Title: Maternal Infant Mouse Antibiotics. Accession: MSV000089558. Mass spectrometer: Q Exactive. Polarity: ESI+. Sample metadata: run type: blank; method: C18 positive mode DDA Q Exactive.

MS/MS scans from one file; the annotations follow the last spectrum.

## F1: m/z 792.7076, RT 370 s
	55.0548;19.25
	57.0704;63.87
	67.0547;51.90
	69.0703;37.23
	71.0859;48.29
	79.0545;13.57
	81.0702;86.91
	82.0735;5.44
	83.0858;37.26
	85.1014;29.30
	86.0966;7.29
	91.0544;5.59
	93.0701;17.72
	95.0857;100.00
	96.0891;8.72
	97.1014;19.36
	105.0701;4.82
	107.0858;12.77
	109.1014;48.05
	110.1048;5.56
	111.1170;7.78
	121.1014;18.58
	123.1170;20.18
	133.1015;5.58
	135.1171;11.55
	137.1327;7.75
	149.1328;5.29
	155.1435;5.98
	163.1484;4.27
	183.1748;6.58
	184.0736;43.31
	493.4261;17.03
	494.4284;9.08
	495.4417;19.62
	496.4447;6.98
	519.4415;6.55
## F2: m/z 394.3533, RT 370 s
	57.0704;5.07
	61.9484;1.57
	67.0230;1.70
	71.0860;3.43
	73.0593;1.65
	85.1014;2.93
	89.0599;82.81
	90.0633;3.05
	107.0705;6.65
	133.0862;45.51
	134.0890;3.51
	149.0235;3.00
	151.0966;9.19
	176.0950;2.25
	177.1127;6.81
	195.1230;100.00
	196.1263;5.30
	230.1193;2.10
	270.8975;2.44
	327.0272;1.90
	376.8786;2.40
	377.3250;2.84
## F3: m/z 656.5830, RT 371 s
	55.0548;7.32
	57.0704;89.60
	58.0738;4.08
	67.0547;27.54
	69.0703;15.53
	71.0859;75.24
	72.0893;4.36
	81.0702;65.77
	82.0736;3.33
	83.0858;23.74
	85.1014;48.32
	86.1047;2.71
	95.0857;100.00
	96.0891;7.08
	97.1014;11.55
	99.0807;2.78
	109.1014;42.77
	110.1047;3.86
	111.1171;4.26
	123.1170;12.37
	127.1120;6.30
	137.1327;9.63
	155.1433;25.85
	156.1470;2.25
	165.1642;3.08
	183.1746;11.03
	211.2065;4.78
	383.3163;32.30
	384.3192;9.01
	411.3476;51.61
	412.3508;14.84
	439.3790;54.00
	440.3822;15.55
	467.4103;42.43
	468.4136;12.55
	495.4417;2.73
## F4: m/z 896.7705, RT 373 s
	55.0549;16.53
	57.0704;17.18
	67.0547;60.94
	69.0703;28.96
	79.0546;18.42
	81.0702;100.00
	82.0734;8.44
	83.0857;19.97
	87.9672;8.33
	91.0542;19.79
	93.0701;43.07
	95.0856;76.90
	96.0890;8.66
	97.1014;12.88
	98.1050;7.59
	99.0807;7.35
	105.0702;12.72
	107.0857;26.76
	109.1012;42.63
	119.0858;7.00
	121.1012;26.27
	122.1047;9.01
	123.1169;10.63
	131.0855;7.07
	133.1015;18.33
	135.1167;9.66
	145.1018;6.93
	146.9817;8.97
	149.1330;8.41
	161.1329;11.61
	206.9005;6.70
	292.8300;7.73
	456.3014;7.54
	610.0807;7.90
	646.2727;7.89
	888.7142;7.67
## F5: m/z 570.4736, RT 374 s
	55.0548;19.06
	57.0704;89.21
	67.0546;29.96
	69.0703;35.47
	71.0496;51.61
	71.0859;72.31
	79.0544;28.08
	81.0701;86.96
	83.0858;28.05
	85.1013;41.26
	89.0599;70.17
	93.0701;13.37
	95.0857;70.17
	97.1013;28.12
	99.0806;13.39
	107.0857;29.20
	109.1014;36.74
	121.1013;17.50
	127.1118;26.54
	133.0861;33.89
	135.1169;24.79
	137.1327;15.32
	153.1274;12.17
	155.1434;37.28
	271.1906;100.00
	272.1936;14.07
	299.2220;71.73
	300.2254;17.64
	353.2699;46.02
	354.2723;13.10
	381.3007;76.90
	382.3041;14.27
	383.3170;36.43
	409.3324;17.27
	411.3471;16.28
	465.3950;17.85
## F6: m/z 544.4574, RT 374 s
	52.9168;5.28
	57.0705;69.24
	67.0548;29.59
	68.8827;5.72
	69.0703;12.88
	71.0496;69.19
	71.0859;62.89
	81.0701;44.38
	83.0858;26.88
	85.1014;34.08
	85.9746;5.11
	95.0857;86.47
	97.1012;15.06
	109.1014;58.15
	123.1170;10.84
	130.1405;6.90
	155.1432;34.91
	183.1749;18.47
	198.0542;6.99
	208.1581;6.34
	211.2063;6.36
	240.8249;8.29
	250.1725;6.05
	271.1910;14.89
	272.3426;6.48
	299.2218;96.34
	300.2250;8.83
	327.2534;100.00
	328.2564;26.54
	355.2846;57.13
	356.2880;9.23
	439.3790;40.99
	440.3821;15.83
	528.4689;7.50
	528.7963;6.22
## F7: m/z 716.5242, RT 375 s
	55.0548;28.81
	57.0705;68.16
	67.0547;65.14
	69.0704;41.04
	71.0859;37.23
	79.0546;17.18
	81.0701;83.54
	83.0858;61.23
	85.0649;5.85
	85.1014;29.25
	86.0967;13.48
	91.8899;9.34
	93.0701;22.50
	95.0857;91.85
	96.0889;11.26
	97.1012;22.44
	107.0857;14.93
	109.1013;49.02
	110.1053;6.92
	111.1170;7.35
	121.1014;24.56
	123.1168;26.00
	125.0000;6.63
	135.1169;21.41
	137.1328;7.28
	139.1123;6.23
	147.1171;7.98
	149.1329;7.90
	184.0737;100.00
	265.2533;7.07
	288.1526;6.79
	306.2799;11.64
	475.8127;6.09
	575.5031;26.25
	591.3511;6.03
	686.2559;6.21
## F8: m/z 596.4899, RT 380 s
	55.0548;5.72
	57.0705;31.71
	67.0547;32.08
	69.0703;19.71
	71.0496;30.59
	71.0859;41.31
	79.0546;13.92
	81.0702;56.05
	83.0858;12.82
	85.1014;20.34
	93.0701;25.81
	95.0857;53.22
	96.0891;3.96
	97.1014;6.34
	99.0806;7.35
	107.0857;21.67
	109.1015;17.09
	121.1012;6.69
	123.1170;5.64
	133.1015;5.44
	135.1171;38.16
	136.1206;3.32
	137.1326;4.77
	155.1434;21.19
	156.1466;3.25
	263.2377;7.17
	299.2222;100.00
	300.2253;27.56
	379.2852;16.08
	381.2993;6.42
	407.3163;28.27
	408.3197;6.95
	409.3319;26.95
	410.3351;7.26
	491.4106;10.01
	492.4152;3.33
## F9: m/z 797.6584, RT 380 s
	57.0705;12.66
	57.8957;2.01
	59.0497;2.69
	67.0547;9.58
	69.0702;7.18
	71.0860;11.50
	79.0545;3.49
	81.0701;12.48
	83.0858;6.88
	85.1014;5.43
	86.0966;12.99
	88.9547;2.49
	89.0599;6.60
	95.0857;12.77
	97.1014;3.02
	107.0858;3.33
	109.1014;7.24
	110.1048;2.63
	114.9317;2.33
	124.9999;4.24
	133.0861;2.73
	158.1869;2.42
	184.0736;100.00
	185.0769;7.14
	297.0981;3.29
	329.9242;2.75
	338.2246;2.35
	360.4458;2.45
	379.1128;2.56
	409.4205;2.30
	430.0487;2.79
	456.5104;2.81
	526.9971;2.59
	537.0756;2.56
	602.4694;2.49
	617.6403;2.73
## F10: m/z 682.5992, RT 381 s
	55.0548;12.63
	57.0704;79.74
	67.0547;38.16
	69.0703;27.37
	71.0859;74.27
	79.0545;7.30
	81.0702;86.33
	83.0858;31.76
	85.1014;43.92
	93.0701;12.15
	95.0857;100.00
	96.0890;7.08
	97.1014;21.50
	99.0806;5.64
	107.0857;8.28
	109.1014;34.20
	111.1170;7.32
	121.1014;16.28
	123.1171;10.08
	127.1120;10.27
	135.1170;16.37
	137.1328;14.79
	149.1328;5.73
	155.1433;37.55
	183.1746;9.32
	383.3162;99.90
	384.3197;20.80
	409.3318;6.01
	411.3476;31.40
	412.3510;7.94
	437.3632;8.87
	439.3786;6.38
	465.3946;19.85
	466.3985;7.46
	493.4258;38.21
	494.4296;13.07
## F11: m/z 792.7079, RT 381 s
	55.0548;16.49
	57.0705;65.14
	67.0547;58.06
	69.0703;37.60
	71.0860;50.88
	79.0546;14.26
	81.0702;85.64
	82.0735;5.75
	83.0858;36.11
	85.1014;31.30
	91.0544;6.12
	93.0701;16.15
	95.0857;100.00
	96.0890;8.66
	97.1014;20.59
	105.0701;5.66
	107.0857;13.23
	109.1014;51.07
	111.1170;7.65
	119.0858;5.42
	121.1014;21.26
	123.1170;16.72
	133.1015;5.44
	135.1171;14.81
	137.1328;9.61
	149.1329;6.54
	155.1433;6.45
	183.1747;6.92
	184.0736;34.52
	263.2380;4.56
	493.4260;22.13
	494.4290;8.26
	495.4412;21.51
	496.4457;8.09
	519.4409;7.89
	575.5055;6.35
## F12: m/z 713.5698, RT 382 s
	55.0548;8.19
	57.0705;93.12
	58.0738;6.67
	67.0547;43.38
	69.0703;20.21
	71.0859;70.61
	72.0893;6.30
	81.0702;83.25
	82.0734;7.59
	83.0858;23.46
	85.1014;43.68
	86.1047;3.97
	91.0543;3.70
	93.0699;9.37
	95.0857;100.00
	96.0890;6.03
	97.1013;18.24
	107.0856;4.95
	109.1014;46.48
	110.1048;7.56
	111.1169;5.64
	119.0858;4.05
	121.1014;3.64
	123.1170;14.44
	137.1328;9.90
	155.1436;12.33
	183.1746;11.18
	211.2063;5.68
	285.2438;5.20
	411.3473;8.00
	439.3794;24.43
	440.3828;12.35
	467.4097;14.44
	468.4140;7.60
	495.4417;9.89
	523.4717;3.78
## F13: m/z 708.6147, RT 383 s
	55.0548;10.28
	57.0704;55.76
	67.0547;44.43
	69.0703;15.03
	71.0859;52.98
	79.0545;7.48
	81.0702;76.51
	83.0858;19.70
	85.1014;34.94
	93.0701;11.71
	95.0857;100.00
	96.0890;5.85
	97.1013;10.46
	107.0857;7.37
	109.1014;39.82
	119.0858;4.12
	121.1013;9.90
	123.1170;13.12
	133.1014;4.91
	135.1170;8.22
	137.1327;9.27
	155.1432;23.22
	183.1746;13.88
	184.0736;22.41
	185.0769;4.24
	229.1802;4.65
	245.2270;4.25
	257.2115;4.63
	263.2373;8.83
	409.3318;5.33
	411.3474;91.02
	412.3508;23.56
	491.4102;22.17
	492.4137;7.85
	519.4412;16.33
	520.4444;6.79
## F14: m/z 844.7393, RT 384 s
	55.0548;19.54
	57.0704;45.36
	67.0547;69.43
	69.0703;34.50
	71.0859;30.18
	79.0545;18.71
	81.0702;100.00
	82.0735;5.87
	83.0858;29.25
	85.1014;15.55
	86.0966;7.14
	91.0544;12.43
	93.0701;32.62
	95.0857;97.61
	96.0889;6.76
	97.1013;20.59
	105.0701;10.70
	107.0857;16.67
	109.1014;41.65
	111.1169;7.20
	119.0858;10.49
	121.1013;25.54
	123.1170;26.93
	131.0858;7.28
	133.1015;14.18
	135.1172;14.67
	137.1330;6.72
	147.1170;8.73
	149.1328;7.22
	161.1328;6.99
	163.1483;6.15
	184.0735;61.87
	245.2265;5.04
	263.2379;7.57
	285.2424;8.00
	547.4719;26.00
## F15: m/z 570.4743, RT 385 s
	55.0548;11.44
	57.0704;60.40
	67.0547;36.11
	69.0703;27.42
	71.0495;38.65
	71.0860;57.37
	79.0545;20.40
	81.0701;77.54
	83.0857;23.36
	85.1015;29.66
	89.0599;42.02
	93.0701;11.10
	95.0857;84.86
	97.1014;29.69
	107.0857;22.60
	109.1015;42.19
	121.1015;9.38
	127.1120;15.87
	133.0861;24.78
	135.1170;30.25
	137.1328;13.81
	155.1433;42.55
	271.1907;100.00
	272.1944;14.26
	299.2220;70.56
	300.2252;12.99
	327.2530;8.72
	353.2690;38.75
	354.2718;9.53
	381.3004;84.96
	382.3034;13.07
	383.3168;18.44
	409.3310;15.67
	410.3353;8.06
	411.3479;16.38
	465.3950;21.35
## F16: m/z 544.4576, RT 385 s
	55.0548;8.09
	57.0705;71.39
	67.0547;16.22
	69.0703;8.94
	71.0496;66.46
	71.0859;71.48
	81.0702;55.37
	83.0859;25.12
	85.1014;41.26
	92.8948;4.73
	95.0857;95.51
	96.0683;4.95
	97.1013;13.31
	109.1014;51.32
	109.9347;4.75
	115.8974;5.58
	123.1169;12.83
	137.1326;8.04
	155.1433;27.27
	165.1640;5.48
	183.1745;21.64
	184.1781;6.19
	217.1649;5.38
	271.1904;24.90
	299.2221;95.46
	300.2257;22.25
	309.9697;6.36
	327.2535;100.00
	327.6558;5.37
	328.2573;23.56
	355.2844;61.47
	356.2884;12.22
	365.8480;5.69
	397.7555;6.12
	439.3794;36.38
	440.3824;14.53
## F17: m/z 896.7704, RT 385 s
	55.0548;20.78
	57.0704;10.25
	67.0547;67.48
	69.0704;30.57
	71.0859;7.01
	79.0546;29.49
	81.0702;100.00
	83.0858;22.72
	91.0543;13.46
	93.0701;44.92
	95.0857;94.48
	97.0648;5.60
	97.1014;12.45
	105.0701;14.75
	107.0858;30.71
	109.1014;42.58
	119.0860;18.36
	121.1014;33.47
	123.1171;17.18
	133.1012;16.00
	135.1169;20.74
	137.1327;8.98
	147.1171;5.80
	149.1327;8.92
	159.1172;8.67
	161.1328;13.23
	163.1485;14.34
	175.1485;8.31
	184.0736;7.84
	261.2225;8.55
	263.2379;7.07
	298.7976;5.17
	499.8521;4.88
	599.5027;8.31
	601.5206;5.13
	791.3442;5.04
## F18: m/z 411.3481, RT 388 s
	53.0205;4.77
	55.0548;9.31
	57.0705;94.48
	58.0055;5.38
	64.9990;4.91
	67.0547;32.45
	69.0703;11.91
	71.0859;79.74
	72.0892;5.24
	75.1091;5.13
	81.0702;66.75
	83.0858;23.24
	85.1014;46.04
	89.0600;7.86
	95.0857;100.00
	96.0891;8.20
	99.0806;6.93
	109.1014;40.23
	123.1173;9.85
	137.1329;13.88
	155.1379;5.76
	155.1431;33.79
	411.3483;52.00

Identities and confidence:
F1 (792.7076): The ion is best explained as C49H94NO6+.
Assigned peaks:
  519.4415: C33H59O4+
  495.4417: C31H59O4+
  493.4261: C31H57O4+
  184.0736: C9H12O4+•
  183.1748: C12H23O+
  163.1484: C12H19+
  155.1435: C10H19O+
  149.1328: C11H17+
  137.1327: C10H17+
  135.1171: C10H15+
  133.1015: C10H13+
  123.1170: C9H15+
  121.1014: C9H13+
  111.1170: C8H15+
  109.1014: C8H13+
  107.0858: C8H11+
  105.0701: C8H9+
  97.1014: C7H13+
  95.0857: C7H11+
  93.0701: C7H9+
  91.0544: C7H7+
  86.0966: C5H12N+
  85.1014: C6H13+
  83.0858: C6H11+
  81.0702: C6H9+
  79.0545: C6H7+
  71.0859: C5H11+
  69.0703: C5H9+
  67.0547: C5H7+
  57.0704: C4H9+
  55.0548: C4H7+
F2 (394.3533): Likely formula C21H44O5 ([M+NH4]+, ion C21H48NO5+).
Chance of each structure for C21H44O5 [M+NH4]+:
  0.13 2-[2-[2-(2-tridecoxyethoxy)ethoxy]ethoxy]ethanol, CCCCCCCCCCCCCOCCOCCOCCOCCO
  0.06 2-[2-[2-(2-tridecan-7-yloxyethoxy)ethoxy]ethoxy]ethanol, CCCCCCC(CCCCCC)OCCOCCOCCOCCO
  0.04 CCCCCCCCCCCC(C)OCCOCCOCCOCCO (in silico)
  0.77 none of these
Assigned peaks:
  195.1230: C8H19O5+ (C13H29N lost)
  151.0966: C6H15O4+
  107.0705: C4H11O3+
  57.0704: C4H9+
F3 (656.5830): Level 3: TG 36:0 | C39H74O6 | [M+NH4]+.
Assigned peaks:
  467.4103: C29H55O4+ (C10H23NO2 lost)
  439.3790: C27H51O4+
  411.3476: C25H47O4+
  383.3163: C23H43O4+
  211.2065: C14H27O+
  183.1746: C12H23O+
  155.1433: C10H19O+
  137.1327: C10H17+
  127.1120: C8H15O+
  123.1170: C9H15+
  111.1171: C8H15+
  109.1014: C8H13+
  97.1014: C7H13+
  95.0857: C7H11+
  85.1014: C6H13+
  83.0858: C6H11+
  81.0702: C6H9+
  71.0859: C5H11+
  69.0703: C5H9+
  67.0547: C5H7+
  57.0704: C4H9+
  55.0548: C4H7+
F4 (896.7705): Best ion formula, uncertain: C57H102NO6+.
Assigned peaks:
  161.1329: C12H17+
  149.1330: C11H17+
  145.1018: C11H13+
  135.1167: C10H15+
  133.1015: C10H13+
  131.0855: C10H11+
  123.1169: C9H15+
  121.1012: C9H13+
  119.0858: C9H11+
  109.1012: C8H13+
  107.0857: C8H11+
  105.0702: C8H9+
  99.0807: C6H11O+
  97.1014: C7H13+
  95.0856: C7H11+
  93.0701: C7H9+
  91.0542: C7H7+
  83.0857: C6H11+
  81.0702: C6H9+
  79.0546: C6H7+
  69.0703: C5H9+
  67.0547: C5H7+
  57.0704: C4H9+
  55.0549: C4H7+
F5 (570.4736): triacylglycerol; TG 30:1; C33H60O6; [M+NH4]+.
Assigned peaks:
  465.3950: C29H53O4+ (C4H11NO2 lost)
  411.3471: C25H47O4+ (C8H17NO2 lost)
  409.3324: C25H45O4+ (C8H19NO2 lost)
  383.3170: C23H43O4+ (C10H21NO2 lost)
  381.3007: C23H41O4+ (C10H23NO2 lost)
  353.2699: C21H37O4+
  299.2220: C17H31O4+
  271.1906: C15H27O4+
  155.1434: C10H19O+
  153.1274: C10H17O+
  137.1327: C10H17+
  135.1169: C10H15+
  127.1118: C8H15O+
  121.1013: C9H13+
  109.1014: C8H13+
  107.0857: C8H11+
  99.0806: C6H11O+
  97.1013: C7H13+
  95.0857: C7H11+
  93.0701: C7H9+
  85.1013: C6H13+
  83.0858: C6H11+
  81.0701: C6H9+
  79.0544: C6H7+
  71.0859: C5H11+
  71.0496: C4H7O+
  69.0703: C5H9+
  67.0546: C5H7+
  57.0704: C4H9+
  55.0548: C4H7+
F6 (544.4574): Likely formula C31H58O6 ([M+NH4]+, ion C31H62NO6+).
Assigned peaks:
  439.3790: C27H51O4+ (C4H11NO2 lost)
  355.2846: C21H39O4+ (C10H23NO2 lost)
  327.2534: C19H35O4+
  299.2218: C17H31O4+
  271.1910: C15H27O4+
  211.2063: C14H27O+
  183.1749: C12H23O+
  155.1432: C10H19O+
  123.1170: C9H15+
  109.1014: C8H13+
  97.1012: C7H13+
  95.0857: C7H11+
  85.1014: C6H13+
  83.0858: C6H11+
  81.0701: C6H9+
  71.0859: C5H11+
  71.0496: C4H7O+
  69.0703: C5H9+
  67.0548: C5H7+
  57.0705: C4H9+
F7 (716.5242): Ion formula C39H75NO8P+; adduct and structure open.
Assigned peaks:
  575.5031: C37H67O4+ (C2H8NO4P lost)
  306.2799: C20H36NO+
  265.2533: C18H33O+
  184.0737: C5H15NO4P+
  149.1329: C11H17+
  147.1171: C11H15+
  139.1123: C9H15O+
  137.1328: C10H17+
  135.1169: C10H15+
  125.0000: C2H6O4P+
  123.1168: C9H15+
  121.1014: C9H13+
  111.1170: C8H15+
  109.1013: C8H13+
  107.0857: C8H11+
  97.1012: C7H13+
  95.0857: C7H11+
  93.0701: C7H9+
  86.0967: C5H12N+
  85.1014: C6H13+
  85.0649: C5H9O+
  83.0858: C6H11+
  81.0701: C6H9+
  79.0546: C6H7+
  71.0859: C5H11+
  69.0704: C5H9+
  67.0547: C5H7+
  57.0705: C4H9+
  55.0548: C4H7+
F8 (596.4899): Level 3: TG 32:2 | C35H62O6 | [M+NH4]+.
Assigned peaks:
  491.4106: C31H55O4+ (C4H11NO2 lost)
  409.3319: C25H45O4+ (C10H21NO2 lost)
  407.3163: C25H43O4+ (C10H23NO2 lost)
  381.2993: C23H41O4+
  379.2852: C23H39O4+
  299.2222: C17H31O4+
  263.2377: C18H31O+
  155.1434: C10H19O+
  137.1326: C10H17+
  135.1171: C10H15+
  133.1015: C10H13+
  123.1170: C9H15+
  121.1012: C9H13+
  109.1015: C8H13+
  107.0857: C8H11+
  99.0806: C6H11O+
  97.1014: C7H13+
  95.0857: C7H11+
  93.0701: C7H9+
  85.1014: C6H13+
  83.0858: C6H11+
  81.0702: C6H9+
  79.0546: C6H7+
  71.0859: C5H11+
  71.0496: C4H7O+
  69.0703: C5H9+
  67.0547: C5H7+
  57.0705: C4H9+
  55.0548: C4H7+
F9 (797.6584): The ion is best explained as C46H90N2O6P+.
Assigned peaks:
  184.0736: C5H15NO4P+
  124.9999: C2H6O4P+
  109.1014: C8H13+
  95.0857: C7H11+
  86.0966: C5H12N+
  85.1014: C6H13+
  83.0858: C6H11+
  81.0701: C6H9+
  71.0860: C5H11+
  69.0702: C5H9+
  67.0547: C5H7+
  57.0705: C4H9+
F10 (682.5992): Lipid: TG 38:1 (C41H76O6, [M+NH4]+). Sum composition; the individual chains are not resolved.
Assigned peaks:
  493.4258: C31H57O4+ (C10H23NO2 lost)
  465.3946: C29H53O4+
  439.3786: C27H51O4+
  437.3632: C27H49O4+
  411.3476: C25H47O4+
  409.3318: C25H45O4+
  383.3162: C23H43O4+
  183.1746: C12H23O+
  155.1433: C10H19O+
  149.1328: C11H17+
  137.1328: C10H17+
  135.1170: C10H15+
  127.1120: C8H15O+
  123.1171: C9H15+
  121.1014: C9H13+
  111.1170: C8H15+
  109.1014: C8H13+
  107.0857: C8H11+
  99.0806: C6H11O+
  97.1014: C7H13+
  95.0857: C7H11+
  93.0701: C7H9+
  85.1014: C6H13+
  83.0858: C6H11+
  81.0702: C6H9+
  79.0545: C6H7+
  71.0859: C5H11+
  69.0703: C5H9+
  67.0547: C5H7+
  57.0704: C4H9+
  55.0548: C4H7+
F11 (792.7079): triacylglycerol; TG 46:2; C49H90O6; [M+NH4]+. Only the total of carbons and double bonds is known.
Assigned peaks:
  575.5055: C37H67O4+
  519.4409: C33H59O4+
  495.4412: C31H59O4+
  493.4260: C31H57O4+
  263.2380: C18H31O+
  183.1747: C12H23O+
  155.1433: C10H19O+
  149.1329: C11H17+
  137.1328: C10H17+
  135.1171: C10H15+
  133.1015: C10H13+
  123.1170: C9H15+
  121.1014: C9H13+
  119.0858: C9H11+
  111.1170: C8H15+
  109.1014: C8H13+
  107.0857: C8H11+
  105.0701: C8H9+
  97.1014: C7H13+
  95.0857: C7H11+
  93.0701: C7H9+
  91.0544: C7H7+
  85.1014: C6H13+
  83.0858: C6H11+
  81.0702: C6H9+
  79.0546: C6H7+
  71.0860: C5H11+
  69.0703: C5H9+
  67.0547: C5H7+
  57.0705: C4H9+
  55.0548: C4H7+
F12 (713.5698): Best ion formula, uncertain: C43H78NaO6+.
Assigned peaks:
  495.4417: C31H59O4+
  439.3794: C27H51O4+
  411.3473: C25H47O4+
  285.2438: C17H33O3+
  211.2063: C14H27O+
  183.1746: C12H23O+
  155.1436: C10H19O+
  137.1328: C10H17+
  123.1170: C9H15+
  119.0858: C9H11+
  111.1169: C8H15+
  109.1014: C8H13+
  107.0856: C8H11+
  97.1013: C7H13+
  95.0857: C7H11+
  93.0699: C7H9+
  85.1014: C6H13+
  83.0858: C6H11+
  81.0702: C6H9+
  71.0859: C5H11+
  69.0703: C5H9+
  67.0547: C5H7+
  57.0705: C4H9+
  55.0548: C4H7+
F13 (708.6147): Lipid: TG 40:2 (C43H78O6, [M+NH4]+).
Assigned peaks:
  519.4412: C33H59O4+ (C10H23NO2 lost)
  491.4102: C31H55O4+
  411.3474: C25H47O4+
  409.3318: C25H45O4+
  263.2373: C18H31O+
  257.2115: C15H29O3+
  245.2270: C18H29+
  229.1802: C13H25O3+
  183.1746: C12H23O+
  155.1432: C10H19O+
  137.1327: C10H17+
  135.1170: C10H15+
  133.1014: C10H13+
  123.1170: C9H15+
  121.1013: C9H13+
  119.0858: C9H11+
  109.1014: C8H13+
  107.0857: C8H11+
  97.1013: C7H13+
  95.0857: C7H11+
  93.0701: C7H9+
  85.1014: C6H13+
  83.0858: C6H11+
  81.0702: C6H9+
  79.0545: C6H7+
  71.0859: C5H11+
  69.0703: C5H9+
  67.0547: C5H7+
  57.0704: C4H9+
  55.0548: C4H7+
F14 (844.7393): The ion is best explained as C53H98NO6+.
Assigned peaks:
  547.4719: C35H63O4+
  285.2424: C17H33O3+
  263.2379: C18H31O+
  245.2265: C18H29+
  184.0735: C9H12O4+•
  163.1483: C12H19+
  161.1328: C12H17+
  149.1328: C11H17+
  147.1170: C11H15+
  137.1330: C10H17+
  135.1172: C10H15+
  133.1015: C10H13+
  131.0858: C10H11+
  123.1170: C9H15+
  121.1013: C9H13+
  119.0858: C9H11+
  111.1169: C8H15+
  109.1014: C8H13+
  107.0857: C8H11+
  105.0701: C8H9+
  97.1013: C7H13+
  95.0857: C7H11+
  93.0701: C7H9+
  91.0544: C7H7+
  86.0966: C5H12N+
  85.1014: C6H13+
  83.0858: C6H11+
  81.0702: C6H9+
  79.0545: C6H7+
  71.0859: C5H11+
  69.0703: C5H9+
  67.0547: C5H7+
  57.0704: C4H9+
  55.0548: C4H7+
F15 (570.4743): [M+NH4]+ of TG 30:1, C33H60O6 (rule-based lipid annotation).
Assigned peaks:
  465.3950: C29H53O4+ (C4H11NO2 lost)
  411.3479: C25H47O4+ (C8H17NO2 lost)
  409.3310: C25H45O4+ (C8H19NO2 lost)
  383.3168: C23H43O4+ (C10H21NO2 lost)
  381.3004: C23H41O4+ (C10H23NO2 lost)
  353.2690: C21H37O4+
  327.2530: C19H35O4+
  299.2220: C17H31O4+
  271.1907: C15H27O4+
  155.1433: C10H19O+
  137.1328: C10H17+
  135.1170: C10H15+
  127.1120: C8H15O+
  121.1015: C9H13+
  109.1015: C8H13+
  107.0857: C8H11+
  97.1014: C7H13+
  95.0857: C7H11+
  93.0701: C7H9+
  85.1015: C6H13+
  83.0857: C6H11+
  81.0701: C6H9+
  79.0545: C6H7+
  71.0860: C5H11+
  71.0495: C4H7O+
  69.0703: C5H9+
  67.0547: C5H7+
  57.0704: C4H9+
  55.0548: C4H7+
F16 (544.4576): Likely formula C31H58O6 ([M+NH4]+, ion C31H62NO6+).
Assigned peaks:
  439.3794: C27H51O4+ (C4H11NO2 lost)
  355.2844: C21H39O4+ (C10H23NO2 lost)
  327.2535: C19H35O4+
  299.2221: C17H31O4+
  271.1904: C15H27O4+
  183.1745: C12H23O+
  165.1640: C12H21+
  155.1433: C10H19O+
  137.1326: C10H17+
  123.1169: C9H15+
  109.1014: C8H13+
  97.1013: C7H13+
  95.0857: C7H11+
  85.1014: C6H13+
  83.0859: C6H11+
  81.0702: C6H9+
  71.0859: C5H11+
  71.0496: C4H7O+
  69.0703: C5H9+
  67.0547: C5H7+
  57.0705: C4H9+
  55.0548: C4H7+
F17 (896.7704): Best ion formula, uncertain: C57H102NO6+.
Assigned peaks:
  601.5206: C39H69O4+
  599.5027: C39H67O4+
  263.2379: C18H31O+
  261.2225: C18H29O+
  175.1485: C13H19+
  163.1485: C12H19+
  161.1328: C12H17+
  159.1172: C12H15+
  149.1327: C11H17+
  147.1171: C11H15+
  137.1327: C10H17+
  135.1169: C10H15+
  133.1012: C10H13+
  123.1171: C9H15+
  121.1014: C9H13+
  119.0860: C9H11+
  109.1014: C8H13+
  107.0858: C8H11+
  105.0701: C8H9+
  97.1014: C7H13+
  97.0648: C6H9O+
  95.0857: C7H11+
  93.0701: C7H9+
  91.0543: C7H7+
  83.0858: C6H11+
  81.0702: C6H9+
  79.0546: C6H7+
  71.0859: C5H11+
  69.0704: C5H9+
  67.0547: C5H7+
  57.0704: C4H9+
  55.0548: C4H7+
F18 (411.3481): Ion formula C25H47O4+; adduct and structure open.
Assigned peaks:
  411.3483: precursor
  155.1431: C10H19O+
  137.1329: C10H17+
  123.1173: C9H15+
  109.1014: C8H13+
  99.0806: C6H11O+
  95.0857: C7H11+
  85.1014: C6H13+
  83.0858: C6H11+
  81.0702: C6H9+
  71.0859: C5H11+
  69.0703: C5H9+
  67.0547: C5H7+
  57.0705: C4H9+
  55.0548: C4H7+
